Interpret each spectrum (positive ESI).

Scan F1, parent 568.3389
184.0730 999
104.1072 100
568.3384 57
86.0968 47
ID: lysophosphatidylcholine; LPC 22:6; C30H50NO7P; [M+H]+. Double-bond position and branching are not determined. It comes off at 160 s. Energy setting: 25.
Peak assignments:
  86.0968 = C5H12N+
  104.1072 = C5H14NO+
  184.0730 = C5H15NO4P+
  568.3384 = C30H51NO7P+ (precursor)

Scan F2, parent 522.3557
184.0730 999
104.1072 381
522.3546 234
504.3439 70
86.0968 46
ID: [M+H]+ of LPC 18:1, C26H52NO7P (rule-based lipid annotation). The chain is known only by its carbons and double bonds. It comes off at 161 s. Energy setting: 25.
Peak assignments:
  86.0968 = C5H12N+
  104.1072 = C5H14NO+
  184.0730 = C5H15NO4P+
  504.3439 = C26H51NO6P+ (loss of H2O)
  522.3546 = C26H53NO7P+ (precursor)

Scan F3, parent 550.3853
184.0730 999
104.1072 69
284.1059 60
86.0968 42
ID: [M+H]+ of LPC 20:1, C28H56NO7P (rule-based lipid annotation). The chain is known only by its carbons and double bonds. It comes off at 161 s. Energy setting: 25.
Peak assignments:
  86.0968 = C5H12N+
  104.1072 = C5H14NO+
  184.0730 = C5H15NO4P+
  284.1059 = C13H19NO4P+

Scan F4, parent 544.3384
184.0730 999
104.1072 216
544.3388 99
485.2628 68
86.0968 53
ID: Ion formula C26H52NNaO7P+; adduct and structure open. This ion alone may not settle the call. (p = 0.91). It comes off at 162 s. Energy setting: 25.
Peak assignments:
  86.0968 = C5H12N+
  104.1072 = C5H14NO+
  485.2628 = C23H43NaO7P+ (loss of C3H9N)
  544.3388 = C26H52NNaO7P+ (precursor)

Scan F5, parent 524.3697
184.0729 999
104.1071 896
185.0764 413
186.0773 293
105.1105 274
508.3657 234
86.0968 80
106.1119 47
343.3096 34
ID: Level 3: LPC 18:0 | C26H54NO7P | [M+H]+. It comes off at 163 s. Energy setting: 25.
Peak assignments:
  86.0968 = C5H12N+
  104.1071 = C5H14NO+
  184.0729 = C5H15NO4P+

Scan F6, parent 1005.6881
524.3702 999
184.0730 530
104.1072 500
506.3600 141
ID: No confident match or formula. It comes off at 164 s. Energy setting: 25.

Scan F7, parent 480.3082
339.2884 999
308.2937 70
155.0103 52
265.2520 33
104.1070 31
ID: Lipid: LPE 18:1 (C23H46NO7P, [M+H]+). It comes off at 165 s. Energy setting: 25.
Peak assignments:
  155.0103 = C3H8O5P+

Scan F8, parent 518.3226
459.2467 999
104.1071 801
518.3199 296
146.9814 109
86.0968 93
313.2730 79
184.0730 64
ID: C24H50NO7P, seen as [M+Na]+: LPC 16:0. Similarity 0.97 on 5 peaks. It comes off at 165 s. Energy setting: 25.
Peak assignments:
  86.0968 = C5H12N+
  104.1071 = C5H14NO+
  146.9814 = C2H5NaO4P+
  518.3199 = C24H50NNaO7P+ (precursor)

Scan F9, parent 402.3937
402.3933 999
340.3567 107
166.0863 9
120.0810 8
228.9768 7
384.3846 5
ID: Likely formula C24H51NO3 ([M+H]+, ion C24H52NO3+). (p = 0.88). It comes off at 166 s. Energy setting: 25.
Peak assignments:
  340.3567 = C22H46NO+ (loss of C2H6O2)
  384.3846 = C24H50NO2+ (loss of H2O)
  402.3933 = C24H52NO3+ (precursor)
Candidates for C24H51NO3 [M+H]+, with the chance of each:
  2-[2-(2-hydroxyethoxy)ethyl-octadecylamino]ethanol, CCCCCCCCCCCCCCCCCCN(CCO)CCOCCO: 11%
  none of these: 89%

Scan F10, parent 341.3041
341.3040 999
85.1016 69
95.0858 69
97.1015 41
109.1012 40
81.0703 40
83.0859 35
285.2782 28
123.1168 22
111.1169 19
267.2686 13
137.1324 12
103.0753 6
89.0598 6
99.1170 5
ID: Ion formula C21H41O3+; adduct and structure open. (p = 1.00). It comes off at 167 s. Energy setting: 25.
Peak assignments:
  81.0703 = C6H9+
  83.0859 = C6H11+
  85.1016 = C6H13+
  95.0858 = C7H11+
  97.1015 = C7H13+
  99.1170 = C7H15+
  103.0753 = C5H11O2+
  109.1012 = C8H13+
  111.1169 = C8H15+
  123.1168 = C9H15+
  137.1324 = C10H17+
  267.2686 = C18H35O+ (loss of C3H6O2)
  285.2782 = C18H37O2+ (loss of C3H4O)
  341.3040 = C21H41O3+ (precursor)

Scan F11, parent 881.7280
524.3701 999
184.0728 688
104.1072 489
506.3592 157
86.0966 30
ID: Unknown. It comes off at 167 s. Energy setting: 25.

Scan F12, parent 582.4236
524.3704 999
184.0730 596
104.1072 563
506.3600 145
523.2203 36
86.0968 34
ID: No confident match or formula. It comes off at 168 s. Energy setting: 25.

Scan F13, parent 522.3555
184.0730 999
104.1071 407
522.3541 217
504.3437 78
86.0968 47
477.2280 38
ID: Lipid: LPC 18:1 (C26H52NO7P, [M+H]+). It comes off at 169 s. Energy setting: 25.
Peak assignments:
  86.0968 = C5H12N+
  104.1071 = C5H14NO+
  184.0730 = C5H15NO4P+
  504.3437 = C26H51NO6P+ (loss of H2O)
  522.3541 = C26H53NO7P+ (precursor)

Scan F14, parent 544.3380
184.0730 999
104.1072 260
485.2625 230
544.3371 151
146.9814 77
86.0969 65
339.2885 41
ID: Ion formula C26H52NNaO7P+; adduct and structure open. This ion alone may not settle the call. (p = 0.98). It comes off at 169 s. Energy setting: 25.
Peak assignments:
  86.0969 = C5H12N+
  104.1072 = C5H14NO+
  146.9814 = C2H5NaO4P+
  339.2885 = C19H40NaO3+
  544.3371 = C26H52NNaO7P+ (precursor)

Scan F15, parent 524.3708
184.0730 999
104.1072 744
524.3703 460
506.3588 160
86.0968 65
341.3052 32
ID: [M+H]+ of LPC 18:0, C26H54NO7P (rule-based lipid annotation). Co-elutes with F11, which gives this ion as a fragment: possibly formed in the source. It comes off at 170 s. Energy setting: 25.
Peak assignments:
  86.0968 = C5H12N+
  104.1072 = C5H14NO+
  184.0730 = C5H15NO4P+
  524.3703 = C26H55NO7P+ (precursor)

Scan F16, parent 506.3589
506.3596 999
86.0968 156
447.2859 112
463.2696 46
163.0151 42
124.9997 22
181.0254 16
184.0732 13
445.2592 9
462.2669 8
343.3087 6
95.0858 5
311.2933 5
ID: Ion formula C26H53NO6P+; adduct and structure open. Likely class: Glycerophospholipids. (p = 1.00). It comes off at 170 s. Energy setting: 25.
Peak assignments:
  86.0968 = C5H12N+
  124.9997 = C2H6O4P+
  163.0151 = C5H8O4P+
  184.0732 = C5H15NO4P+
  506.3596 = C26H53NO6P+ (precursor)

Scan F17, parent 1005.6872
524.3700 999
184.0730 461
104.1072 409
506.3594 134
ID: No annotation. It comes off at 171 s. Energy setting: 25.

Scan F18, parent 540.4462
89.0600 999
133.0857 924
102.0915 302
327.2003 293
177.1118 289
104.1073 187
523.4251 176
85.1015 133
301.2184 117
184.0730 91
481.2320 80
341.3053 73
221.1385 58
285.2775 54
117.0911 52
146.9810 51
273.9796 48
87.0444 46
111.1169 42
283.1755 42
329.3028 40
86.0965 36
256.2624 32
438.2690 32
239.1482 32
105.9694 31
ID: Ion formula C28H62NO8+; adduct and structure open. (p = 0.98). It comes off at 172 s. Energy setting: 25.
Peak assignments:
  85.1015 = C6H13+
  87.0444 = C4H7O2+
  111.1169 = C8H15+
  117.0911 = C6H13O2+
  283.1755 = C12H27O7+

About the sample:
Acquired on: Thermo Q Exactive Plus Orbitrap
Method: positive mode, reversed phase C18
Run type: pooled QC
Run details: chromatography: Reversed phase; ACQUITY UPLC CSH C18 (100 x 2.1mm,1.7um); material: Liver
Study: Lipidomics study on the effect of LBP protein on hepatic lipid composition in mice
